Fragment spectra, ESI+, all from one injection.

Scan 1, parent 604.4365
88.0421 4
98.9863 2
104.1073 12 C5H14NO+
106.0376 3
125.0021 4
155.0130 3
166.0629 3 C5H13NO3P+
173.0175 4
181.0311 2
181.1581 2
184.0733 69 C5H15NO4P+
186.0800 3
264.2638 2
287.1098 2
289.8623 2
298.3134 2
338.2096 4 C15H33NO5P+
347.3379 5
348.3481 2
421.3109 2
421.3691 29 C27H49O3+
422.3530 3
434.3641 2
501.3340 5 C27H50O6P+
586.4036 3
588.3820 2
589.3474 2
604.4344 100 precursor
ID: Lipid: LPC 24:2 (C32H62NO7P, [M+H]+). The chain is known only by its carbons and double bonds. Eluted at 617 s.

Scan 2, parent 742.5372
97.0624 3
117.0916 3
120.9696 2
125.0020 3
126.1702 2
135.1156 4
145.9982 2
164.0092 7
184.0742 100 C5H15NO4P+
185.0794 6
265.2518 3
306.2781 2
337.2850 2
339.2818 2
463.2180 4
487.3168 3
583.5025 2
599.4964 2
601.5204 38 C39H69O4+
602.5241 21
603.5253 4
605.4966 5
606.4969 3
703.4663 9
704.4743 4
740.5265 5
740.5605 6
742.5430 23 precursor
ID: Composition C41H77NO8P+; not identified further. Likely class: Glycerophospholipids. Eluted at 704 s.

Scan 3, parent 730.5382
125.0005 4
146.9804 2
183.9957 1
184.0740 100 C5H15NO4P+
185.0789 6
280.2643 1
429.2505 1
543.4968 2
544.4995 2
562.9297 1
597.3958 1
667.4783 2
668.4926 1
726.5656 2
727.5198 2
727.5746 1
728.4746 2
728.5533 3
730.5396 33 precursor
ID: Composition C40H77NO8P+; not identified further. Likely class: Glycerophospholipids. Eluted at 626 s.

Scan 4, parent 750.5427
85.1022 4 C6H13+
86.0965 4 C5H12N+
99.1176 3
124.9995 7 C2H6O4P+
146.9826 5
184.0739 92 C5H15NO4P+
185.0818 3
266.2894 5
354.2767 10 C17H41NO4P+
364.2616 16 C18H39NO4P+
385.2767 16 C25H37O3+
386.2790 8
409.3286 3
422.2987 3
425.2824 7 C24H42O4P+
426.2925 5
438.3117 3
481.3127 6
508.2877 4
607.5017 4
608.5262 5
609.5241 82
610.5284 34
611.5340 4
689.4542 3
748.5289 33
748.6125 4
750.5420 100 precursor
ID: Composition C43H77NO7P+; not identified further. Likely class: Glycerophospholipids. Eluted at 687 s.

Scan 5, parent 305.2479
81.0702 4 C6H9+
83.0854 4 C6H11+
93.0700 7 C7H9+
107.0845 4
109.1020 3 C8H13+
121.1029 8
123.1153 3
131.0859 3 C10H11+
133.1018 5 C10H13+
135.1154 5
137.1311 3
147.1211 3
161.0979 4
161.1399 3
163.1505 3
175.1459 4
177.1662 3
185.1357 3
191.1809 3 C14H23+
193.1222 3 C12H17O2+
207.1397 4 C13H19O2+ (loss of C7H14)
221.1550 6 C14H21O2+ (loss of C6H12)
235.1706 5 C15H23O2+ (loss of C5H10)
245.2280 4 C18H29+ (loss of C2H4O2)
269.2275 7 C20H29+ (loss of 2 H2O)
287.2371 13 C20H31O+ (loss of H2O)
288.2471 3 C20H32O+•
305.2490 100 precursor
ID: Composition C20H33O2+; not identified further. Eluted at 605 s.

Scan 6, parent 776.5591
83.0840 3
97.1032 2
124.9999 6 C2H6O4P+
125.1346 2
145.1028 3
146.9827 3
161.1359 2
184.0741 100 C5H15NO4P+
185.0764 3
354.2776 4
385.2744 7
386.2789 3
595.4703 2
633.5410 2
635.4827 2
635.5365 25
636.5444 10
637.5218 2
693.9187 2
693.9889 8
719.4688 2
720.4752 2
736.0366 2
756.5572 5
757.5665 3
773.5305 3
774.5423 8
776.5618 18 precursor
ID: Composition C45H79NO7P+; not identified further. Likely class: Glycerophospholipids. Eluted at 698 s.

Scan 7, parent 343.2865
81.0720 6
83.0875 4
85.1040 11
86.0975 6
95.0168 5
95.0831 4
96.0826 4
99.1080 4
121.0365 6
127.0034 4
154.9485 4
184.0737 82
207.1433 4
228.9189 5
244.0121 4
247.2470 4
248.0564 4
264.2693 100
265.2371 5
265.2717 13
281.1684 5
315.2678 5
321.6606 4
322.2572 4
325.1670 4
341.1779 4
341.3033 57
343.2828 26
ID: No annotation. Eluted at 625 s.

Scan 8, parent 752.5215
86.0961 9 C5H12N+
125.0029 3
146.9818 21 C2H5NaO4P+
183.9941 2
184.0739 40
287.1601 2
385.2727 5
386.2694 3
547.4741 14
548.4702 4 C34H62NO4+
569.4578 17
570.3899 2 C29H58NNaO6P+
570.4489 6
571.4680 3
588.4225 3
588.8895 3
597.4068 7 C37H58O4P+
597.9130 8
603.3588 2
609.5248 5
610.5181 5
663.3553 2
693.4493 20 C37H67NaO8P+ (loss of C3H9N)
694.4379 8
695.4543 6
749.5398 6
750.5407 14
752.5226 100 precursor
ID: Composition C40H76NNaO8P+; not identified further. Likely class: Glycerophospholipids. Another ion of the same compound would help confirm this. Eluted at 631 s.

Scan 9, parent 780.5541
86.0967 1
125.0015 4
184.0739 100 C5H15NO4P+
185.0769 4
186.0801 2
693.9993 3
778.0766 1
780.5554 28 precursor
ID: PC 36:5, C44H78NO8P, [M+H]+; phosphatidylcholine by its class-specific fragments. Eluted at 644 s.

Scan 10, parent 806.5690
86.0962 2
125.0006 6 C2H6O4P+
184.0736 100 C5H15NO4P+
185.0769 6
200.9422 1
284.0011 3
284.9994 2
502.4958 1
744.4656 1
804.5539 1
806.5706 37 precursor
ID: Fragments are those of a phosphatidylcholine. Mass fits PC 38:6, C46H80NO8P, as [M+H]+. Eluted at 642 s.

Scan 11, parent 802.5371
86.0966 5 C5H12N+
125.0002 5
146.9818 23 C2H5NaO4P+
147.9891 2
164.9936 2
184.0736 100
185.0769 4
283.9985 3
313.2723 2
381.3020 1
471.1701 1
487.2220 2
597.4863 4
598.4849 3
619.4692 23
619.5360 1
620.4747 13
621.4800 3
623.5371 1
743.4633 21 C41H69NaO8P+ (loss of C3H9N)
744.4645 8
745.4753 2
746.4947 1
798.5656 1
799.5395 1
800.4939 1
800.5582 2
802.5350 83 precursor
ID: Composition C44H78NNaO8P+; not identified further. Likely class: Glycerophospholipids. Eluted at 646 s.

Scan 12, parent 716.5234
81.0709 2
86.0901 3
109.1002 3
123.1177 4 C9H15+
140.0687 3
140.1477 2
149.1277 3
151.1514 3
155.1466 3
163.1502 3
180.1458 3
184.0746 40 C5H15NO4P+
204.0948 2
301.9922 2
306.2875 3
313.2682 4
337.2741 5 C21H37O3+
435.7571 3
522.5067 3
533.4260 2
575.5038 100 C37H67O4+
576.5098 38
577.5048 14
621.3627 3
669.5483 3
704.9657 2
714.5402 5
716.5273 27 precursor
ID: Composition C39H75NO8P+; not identified further. Likely class: Glycerophospholipids. Eluted at 675 s.

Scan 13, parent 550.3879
98.9780 9
117.9578 6
119.0852 16 C9H11+
135.1217 7
184.0714 6
207.9983 7
233.1519 6
311.1935 6
369.3380 9 C23H45O3+
378.3712 8
379.3744 6
383.2730 8
389.2449 6 C20H38O5P+
409.3719 61
410.3384 7
410.3781 27
410.7546 6
411.2865 6
479.2775 7
494.1302 6
528.5118 6
532.3737 23
533.3792 7
536.8713 6
536.9720 6
548.2155 6
548.4636 10
550.3841 100 precursor
ID: The ion is best explained as C28H57NO7P+. Eluted at 618 s.

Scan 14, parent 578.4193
86.0970 2
88.0404 2
104.1073 21 C5H14NO+
106.0507 5 C3H8NO3+
123.1184 1
125.0001 5 C2H6O4P+
155.0113 3 C3H8O5P+
166.0613 1
173.0213 2
184.0737 79 C5H15NO4P+
185.0763 3
258.1096 3
321.3111 2
322.3160 1
339.2958 1
395.3522 24 C25H47O3+
396.3567 6
408.3454 3
475.3163 3
560.4073 5 C30H59NO6P+ (loss of H2O)
561.4109 2
562.3455 6
563.3481 2
575.3862 1
578.4184 100 precursor
ID: Lipid: LPC 22:1 (C30H60NO7P, [M+H]+). Eluted at 602 s.

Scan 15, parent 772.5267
81.0691 4
91.0556 5 C7H7+
117.0685 6
120.9663 6
124.9975 7
131.0858 4 C10H11+
147.1164 4 C11H15+
164.0089 18 C2H8NNaO4P+
182.0195 4 C2H10NNaO5P+
184.0744 66
186.0800 5
385.2783 7 C28H35N+•
389.3065 4 C25H41O3+
444.2731 4
627.5325 10 C39H72NaO4+
628.5370 5
631.5243 4
632.5120 4
633.5403 4 C40H74O3P+
635.5435 7 C39H74NO3P+•
729.4800 21
730.4968 12 C41H72NaO7P+•
756.5590 7
768.5600 4
769.5573 4
770.1760 4
770.5063 6
772.5258 100 precursor
ID: Composition C43H76NNaO7P+; not identified further. Likely class: Glycerophospholipids. Another ion of the same compound would help confirm this. Eluted at 712 s.

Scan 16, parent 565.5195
81.0702 8 C6H9+
83.0863 9 C6H11+
85.1021 7 C6H13+
95.0851 7 C7H11+
97.0633 11
97.1021 13 C7H13+
111.0803 12 C7H11O+
111.1185 9
115.0753 7 C6H11O2+
121.1001 9
135.1172 19 C10H15+
139.1108 14
149.1322 11 C11H17+
153.1263 11
163.1503 8
165.1667 6
167.1429 16 C11H19O+
181.1589 6 C12H21O+
247.2424 22 C18H31+
265.2530 100 C18H33O+
266.2582 25
282.2796 18
283.2641 75 C18H35O2+
284.2671 12
310.3136 12
529.5006 12 C36H65O2+ (loss of 2 H2O)
547.5092 10 C36H67O3+ (loss of H2O)
548.5132 10
ID: Composition C36H69O4+; not identified further. Likely class: Fatty Acyls. Eluted at 650 s.

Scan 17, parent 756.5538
124.9999 3
184.0737 100 C5H15NO4P+
185.0760 4
754.5433 2
756.5551 39 precursor
ID: Ion C42H79NO8P+, likely [M+H]+ of C42H78NO8P; structure open. Likely class: Glycerophospholipids. Eluted at 654 s.

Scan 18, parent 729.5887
83.0863 1
86.0969 2
95.0839 1
124.9989 2
166.0661 1
184.0739 100 C5H15NO4P+
185.0768 4
204.0503 1
204.0853 2
233.1853 1
262.2571 1
264.2660 2
271.2865 1
362.2991 1
407.1678 2
529.5173 1
543.5065 2
547.5225 1
549.5377 1
585.5226 2
586.5422 2
595.2941 1
709.5021 1
726.5594 7
727.5322 3
729.5888 22 precursor
ID: Lipid: SM 36:2;O2 (C41H81N2O6P, [M+H]+). Eluted at 676 s.

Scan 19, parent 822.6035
86.0978 2
125.0003 2
146.9809 3
184.0735 100 C5H15NO4P+
185.0754 6
186.0803 2
313.2952 1
623.5011 1
645.4819 5
769.4597 2
818.5810 3
819.5931 1
822.6030 24 precursor
ID: Tentative composition C47H85NO8P+. Eluted at 712 s.

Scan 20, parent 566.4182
85.0994 2
95.0852 2
142.9763 2
154.9756 2
155.0111 5 C3H8O5P+
198.0574 2
282.2792 10 C18H36NO+
298.2748 2
299.3061 4
309.3350 2
310.3109 12 C20H40NO+
320.9645 2
327.3405 3
394.4114 8
395.4032 3
403.7360 2
425.3996 69 C27H53O3+
426.4031 15
505.3688 3
508.7478 2
548.0781 2
548.4031 11
548.4491 2
549.4113 6
549.4489 3
563.3817 3
564.3676 2
566.4168 100 precursor
ID: [M+H]+ of LPE 24:0, C29H60NO7P (rule-based lipid annotation). Eluted at 693 s.

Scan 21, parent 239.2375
81.0702 39 C6H9+
83.0842 21
85.1016 100 C6H13+
86.1051 18
95.0862 92 C7H11+
97.1016 28 C7H13+
99.1181 26 C7H15+
109.1027 88
111.1186 9
123.1017 11
123.1184 26
127.1507 15
137.1328 25 C10H17+
141.1567 5
156.9780 5
156.9881 7
157.9915 5
169.1914 4
221.2335 22
222.1989 7
239.2374 30 precursor
ID: Composition C16H31O+; not identified further. Another ion of the same compound would help confirm this. Eluted at 639 s.

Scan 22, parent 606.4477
86.0965 5 C5H12N+
87.1010 2
104.1081 17 C5H14NO+
105.1110 2
117.0901 2
124.9993 2
139.0033 2
175.1307 2
184.0741 70 C5H15NO4P+
185.0752 4
204.1537 2
245.9525 2
258.1119 4 C8H21NO6P+
259.0200 2
284.2602 3 C17H34NO2+
397.3726 5
424.3835 3
459.2462 2
489.8669 2
491.7302 2
496.2423 2
517.3079 3
588.4312 7
590.4475 2
603.3947 6
604.3639 13
604.4250 4
606.4499 100 precursor
ID: lysophosphatidylcholine; LPC 24:1; C32H64NO7P; [M+H]+. Eluted at 659 s.

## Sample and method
Organism: Mus musculus
Acquired on: Bruker impact HD (Q-TOF)
Preparation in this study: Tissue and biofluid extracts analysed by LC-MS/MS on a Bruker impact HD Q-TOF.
This injection: time: embryonic day 17.5; treatment: saline (vehicle control); material: colon
Data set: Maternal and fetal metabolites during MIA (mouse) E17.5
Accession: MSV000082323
